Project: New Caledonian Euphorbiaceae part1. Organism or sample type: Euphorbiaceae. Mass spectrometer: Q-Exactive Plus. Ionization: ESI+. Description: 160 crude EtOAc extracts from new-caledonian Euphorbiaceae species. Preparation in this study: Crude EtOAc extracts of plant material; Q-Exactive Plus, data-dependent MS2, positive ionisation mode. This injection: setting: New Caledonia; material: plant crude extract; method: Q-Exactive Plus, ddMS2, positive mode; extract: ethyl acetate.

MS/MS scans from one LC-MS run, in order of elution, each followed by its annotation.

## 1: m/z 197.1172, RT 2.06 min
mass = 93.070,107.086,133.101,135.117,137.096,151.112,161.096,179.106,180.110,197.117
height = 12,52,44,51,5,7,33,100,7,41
ion = C7H9+,C8H11+ loss of C3H6O3,-,-,C9H13O+ loss of C2H4O2,C10H15O+ loss of CH2O2,C11H13O+ loss of 2 H2O,C11H15O2+ loss of H2O,-,C11H17O3+ (precursor)
Result: Putatively Loliolide (C11H16O3, [M+H]+): C1=C2C(C)(C)CC(O)CC2(C)OC1=O

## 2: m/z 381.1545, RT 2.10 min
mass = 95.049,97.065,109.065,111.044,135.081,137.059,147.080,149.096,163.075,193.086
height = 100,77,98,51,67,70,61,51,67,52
ion = C6H7O+,C6H9O+,C7H9O+,C6H7O2+,C9H11O+,C8H9O2+,C10H11O+,C10H13O+,C10H11O2+,C11H13O3+
Result: Formula C19H24O8, ion [M+H]+. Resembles Pretoxin (C=C(C)C1C2OC(=O)C1C1(O)C3OC3C3(CC(C(C)O)C(=O)O3)C1(C)C2O) but not peak for peak; possibly an isomer.

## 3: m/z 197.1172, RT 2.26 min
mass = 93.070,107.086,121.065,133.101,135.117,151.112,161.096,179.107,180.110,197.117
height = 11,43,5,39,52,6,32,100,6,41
ion = C7H9+,C8H11+ loss of C3H6O3,C8H9O+ loss of C3H8O2,-,-,C10H15O+ loss of CH2O2,C11H13O+ loss of 2 H2O,C11H15O2+ loss of H2O,-,C11H17O3+ (precursor)
Result: Loliolide, C11H16O3, [M+H]+, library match (level 2). SMILES CC1(C)CC(O)CC2(C)OC(=O)C=C12

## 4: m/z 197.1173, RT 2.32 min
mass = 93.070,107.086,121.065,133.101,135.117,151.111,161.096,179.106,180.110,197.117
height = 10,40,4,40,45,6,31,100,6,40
ion = C7H9+,C8H11+ loss of C3H6O3,C8H9O+ loss of C3H8O2,-,-,C10H15O+ loss of CH2O2,C11H13O+ loss of 2 H2O,C11H15O2+ loss of H2O,-,C11H17O3+ (precursor)
Result: [M+H]+ of Loliolide (C11H16O3); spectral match. CC1(C)CC(O)CC2(C)OC(=O)C=C12

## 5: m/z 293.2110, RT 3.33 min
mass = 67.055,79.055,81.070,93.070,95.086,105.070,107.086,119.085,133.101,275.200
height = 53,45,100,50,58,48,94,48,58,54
ion = C5H7+,C6H7+,C6H9+,C7H9+,C7H11+,C8H9+,C8H11+,C9H11+,-,C18H27O2+ loss of H2O
Result: C18H30O4, seen as [M+H-H2O]+: FA 18:3;O2.

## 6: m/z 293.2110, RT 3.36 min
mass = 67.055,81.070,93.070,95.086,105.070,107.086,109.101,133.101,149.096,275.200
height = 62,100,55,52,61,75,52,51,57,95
ion = C5H7+,C6H9+,C7H9+,C7H11+,C8H9+,C8H11+,C8H13+,-,C10H13O+,C18H27O2+ loss of H2O
Result: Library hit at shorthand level: FA 18:2;O3 | C18H32O5 | [M+H-2H2O]+.

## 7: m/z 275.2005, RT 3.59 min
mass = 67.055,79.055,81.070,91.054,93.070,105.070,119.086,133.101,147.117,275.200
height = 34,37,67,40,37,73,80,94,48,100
ion = C5H7+,C6H7+,C6H9+,C7H7+,C7H9+,C8H9+,C9H11+,-,-,C18H27O2+ (precursor)
Result: FA 18:4;O, C18H28O3, [M+H-H2O]+ (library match).

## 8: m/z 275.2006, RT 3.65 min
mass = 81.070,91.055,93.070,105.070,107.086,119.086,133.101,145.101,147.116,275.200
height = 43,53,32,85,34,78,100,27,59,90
ion = C6H9+,C7H7+,C7H9+,C8H9+,C8H11+,C9H11+,-,-,-,C18H27O2+ (precursor)
Result: Lipid FA 18:4;O (C18H28O3, [M+H-H2O]+), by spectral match.

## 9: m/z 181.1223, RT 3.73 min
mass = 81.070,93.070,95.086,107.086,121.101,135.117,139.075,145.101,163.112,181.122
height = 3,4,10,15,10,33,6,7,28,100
ion = C6H9+,C7H9+ loss of C4H8O2,C7H11+ loss of C4H6O2,C8H11+ loss of C3H6O2,-,-,C8H11O2+ loss of C3H6,-,C11H15O+ loss of H2O,C11H17O2+ (precursor)
Result: Level 2: Dihydroactinidiolide | C11H16O2 | [M+H]+ | CC1(C)CCCC2(C)OC(=O)C=C12

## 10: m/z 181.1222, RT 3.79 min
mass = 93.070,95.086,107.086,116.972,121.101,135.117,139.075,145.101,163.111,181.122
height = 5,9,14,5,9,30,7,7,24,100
ion = C7H9+ loss of C4H8O2,C7H11+ loss of C4H6O2,C8H11+ loss of C3H6O2,-,-,-,C8H11O2+ loss of C3H6,-,C11H15O+ loss of H2O,C11H17O2+ (precursor)
Result: Neutral formula C11H16O2 ([M+H]+); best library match Dihydroactinidiolide, SMILES CC1(C)CCCC2(C)OC(=O)C=C12.

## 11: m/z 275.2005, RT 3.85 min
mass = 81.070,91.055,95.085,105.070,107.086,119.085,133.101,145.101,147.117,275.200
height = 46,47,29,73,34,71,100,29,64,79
ion = C6H9+,C7H7+,C7H11+,C8H9+,C8H11+,C9H11+,-,-,-,C18H27O2+ (precursor)
Result: FA 18:4;O, C18H28O3, [M+H-H2O]+ (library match).

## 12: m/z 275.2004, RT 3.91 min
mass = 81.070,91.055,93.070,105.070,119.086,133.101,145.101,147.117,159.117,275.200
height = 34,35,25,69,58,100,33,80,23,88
ion = C6H9+,C7H7+,C7H9+,C8H9+,C9H11+,-,-,-,-,C18H27O2+ (precursor)
Result: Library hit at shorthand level: FA 18:4;O | C18H28O3 | [M+H-H2O]+. Only the carbons, unsaturation and extra oxygens of the chain are known.

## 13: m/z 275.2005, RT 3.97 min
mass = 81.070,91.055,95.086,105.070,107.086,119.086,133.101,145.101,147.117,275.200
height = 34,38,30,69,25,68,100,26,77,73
ion = C6H9+,C7H7+,C7H11+,C8H9+,C8H11+,C9H11+,-,-,-,C18H27O2+ (precursor)
Result: C18H28O3, seen as [M+H-H2O]+: FA 18:4;O.

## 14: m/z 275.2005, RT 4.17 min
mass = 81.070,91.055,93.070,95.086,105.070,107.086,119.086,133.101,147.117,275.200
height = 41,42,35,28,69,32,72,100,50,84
ion = C6H9+,C7H7+,C7H9+,C7H11+,C8H9+,C8H11+,C9H11+,-,-,C18H27O2+ (precursor)
Result: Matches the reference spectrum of FA 18:4;O: C18H28O3, ion [M+H-H2O]+. Only the carbons, unsaturation and extra oxygens of the chain are known.

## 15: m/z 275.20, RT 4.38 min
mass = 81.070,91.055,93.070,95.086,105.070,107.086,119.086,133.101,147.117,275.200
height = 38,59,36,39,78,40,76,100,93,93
ion = C6H9+,C7H7+,C7H9+,C7H11+,C8H9+,C8H11+,C9H11+,-,-,C18H27O2+ (precursor)
Result: C18H28O3, seen as [M+H-H2O]+: FA 18:4;O.

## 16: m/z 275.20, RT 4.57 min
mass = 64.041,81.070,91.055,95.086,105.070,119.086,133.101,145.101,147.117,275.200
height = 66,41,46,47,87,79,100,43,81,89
ion = -,C6H9+,C7H7+,C7H11+,C8H9+,C9H11+,-,-,-,C18H27O2+ (precursor)
Result: Lipid FA 18:4;O (C18H28O3, [M+H-H2O]+), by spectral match. The places of the oxygens and of any double bond are not determined.

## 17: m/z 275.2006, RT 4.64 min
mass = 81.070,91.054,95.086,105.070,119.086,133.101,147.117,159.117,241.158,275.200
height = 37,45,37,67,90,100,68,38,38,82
ion = C6H9+,C7H7+,C7H11+,C8H9+,C9H11+,-,-,-,-,C18H27O2+ (precursor)
Result: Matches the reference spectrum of FA 18:4;O: C18H28O3, ion [M+H-H2O]+. Only the carbons, unsaturation and extra oxygens of the chain are known.

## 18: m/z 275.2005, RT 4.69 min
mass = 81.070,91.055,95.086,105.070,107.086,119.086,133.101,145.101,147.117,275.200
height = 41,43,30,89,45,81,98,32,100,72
ion = C6H9+,C7H7+,C7H11+,C8H9+,C8H11+,C9H11+,-,-,-,C18H27O2+ (precursor)
Result: C18H28O3, seen as [M+H-H2O]+: FA 18:4;O.

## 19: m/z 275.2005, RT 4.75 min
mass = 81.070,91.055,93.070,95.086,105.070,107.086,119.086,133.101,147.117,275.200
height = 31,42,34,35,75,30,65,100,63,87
ion = C6H9+,C7H7+,C7H9+,C7H11+,C8H9+,C8H11+,C9H11+,-,-,C18H27O2+ (precursor)
Result: [M+H-H2O]+ of FA 18:4;O, C18H28O3; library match, given at the level the spectrum supports.

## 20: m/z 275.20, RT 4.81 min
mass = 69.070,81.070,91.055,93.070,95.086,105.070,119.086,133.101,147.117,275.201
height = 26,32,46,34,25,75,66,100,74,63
ion = C5H9+,C6H9+,C7H7+,C7H9+,C7H11+,C8H9+,C9H11+,-,-,C18H27O2+ (precursor)
Result: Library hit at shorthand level: FA 18:4;O | C18H28O3 | [M+H-H2O]+.

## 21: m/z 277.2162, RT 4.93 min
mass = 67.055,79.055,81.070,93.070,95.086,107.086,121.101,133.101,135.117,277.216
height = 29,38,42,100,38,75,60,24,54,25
ion = C5H7+,C6H7+,C6H9+,C7H9+,C7H11+,C8H11+,-,-,-,C18H29O2+ (precursor)
Result: C18H30O3, seen as [M+H-H2O]+: FA 18:3;O. The places of the oxygens and of any double bond are not determined.

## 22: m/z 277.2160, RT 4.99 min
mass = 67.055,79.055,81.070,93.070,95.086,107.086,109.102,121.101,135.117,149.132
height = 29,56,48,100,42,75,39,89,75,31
ion = C5H7+,C6H7+,C6H9+,C7H9+,C7H11+,C8H11+,C8H13+,-,-,C11H17+
Result: Lipid FA 18:3;O (C18H30O3, [M+H-H2O]+), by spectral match.

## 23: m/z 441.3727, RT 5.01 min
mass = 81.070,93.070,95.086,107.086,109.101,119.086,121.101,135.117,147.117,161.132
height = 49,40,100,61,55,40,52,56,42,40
ion = C6H9+,C7H9+,C7H11+,C8H11+,C8H13+,C9H11+,-,-,-,C12H17+
Result: [M+H]+, C30H48O2, CC(C)(O)C1CCC2(C)C1CCC1(C)C2CCC2C3(C)C(=O)C=CC(C)(C)C3CCC21C, 22-Hydoxy-2-hopen-1-one [level 2] The spectrum does not separate it from Soyaspongenol C (CC1(C)C=CC2(C)CCC3(C)C(=CCC4C5(C)CCC(O)C(C)(CO)C5CCC43C)C2C1).

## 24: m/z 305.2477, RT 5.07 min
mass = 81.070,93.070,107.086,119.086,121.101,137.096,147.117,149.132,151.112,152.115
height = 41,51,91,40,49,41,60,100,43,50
ion = C6H9+,C7H9+,C8H11+,C9H11+,-,-,-,C11H17+,C10H15O+,-
Result: Tentative: FA 20:4 (C20H32O2, [M+H]+). Alternative with the same formula: FA 18:4 ethyl ester.

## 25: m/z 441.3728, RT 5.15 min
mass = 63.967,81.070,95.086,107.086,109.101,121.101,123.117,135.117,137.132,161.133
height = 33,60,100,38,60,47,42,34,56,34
ion = -,C6H9+,C7H11+,C8H11+,C8H13+,-,-,-,-,C12H17+
Result: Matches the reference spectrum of Protopanaxatriol. Formula C30H52O4, ion [M+H-2H2O]+, structure CC(C)=CCCC(C)(O)C1CCC2(C)C1C(O)CC1C3(C)CCC(O)C(C)(C)C3C(O)CC12C.

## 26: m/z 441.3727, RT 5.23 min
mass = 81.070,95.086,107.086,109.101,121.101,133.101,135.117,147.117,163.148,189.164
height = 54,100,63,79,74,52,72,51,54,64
ion = C6H9+,C7H11+,C8H11+,C8H13+,-,-,-,-,C12H19+,C14H21+
Result: Level 2: Soyaspongenol C | C30H48O2 | [M+H]+ | C12(C)CCC3(C)C=CC(C)(C)CC3C1=CCC1C3(C)CCC(O)C(C)(CO)C3CCC12C Alternative with the same formula: 22-Hydoxy-2-hopen-1-one (CC(C)(O)C1CCC2(C)C1CCC1(C)C2CCC2C3(C)C(=O)C=CC(C)(C)C3CCC21C).

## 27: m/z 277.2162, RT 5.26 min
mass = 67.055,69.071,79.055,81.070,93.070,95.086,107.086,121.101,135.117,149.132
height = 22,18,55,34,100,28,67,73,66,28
ion = C5H7+,C5H9+,C6H7+,C6H9+,C7H9+,C7H11+,C8H11+,-,-,C11H17+
Result: C18H30O3, seen as [M+H-H2O]+: FA 18:3;O.

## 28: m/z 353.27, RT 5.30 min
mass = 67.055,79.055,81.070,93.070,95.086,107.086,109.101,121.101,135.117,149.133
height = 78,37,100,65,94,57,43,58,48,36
ion = C5H7+,C6H7+,C6H9+,C7H9+,C7H11+,C8H11+,C8H13+,-,-,C11H17+
Result: Lipid MG 18:3 (C21H36O4, [M+H]+), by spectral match. Double-bond position and branching are not determined.

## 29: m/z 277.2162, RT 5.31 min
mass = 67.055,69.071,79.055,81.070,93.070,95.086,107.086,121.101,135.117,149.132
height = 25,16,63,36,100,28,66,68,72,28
ion = C5H7+,C5H9+,C6H7+,C6H9+,C7H9+,C7H11+,C8H11+,-,-,C11H17+
Result: FA 18:3;O, C18H30O3, [M+H-H2O]+ (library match).

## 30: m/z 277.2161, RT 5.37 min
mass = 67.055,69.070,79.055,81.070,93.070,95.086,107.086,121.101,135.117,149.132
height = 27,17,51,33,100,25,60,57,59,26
ion = C5H7+,C5H9+,C6H7+,C6H9+,C7H9+,C7H11+,C8H11+,-,-,C11H17+
Result: FA 18:3;O, C18H30O3, [M+H-H2O]+ (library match).
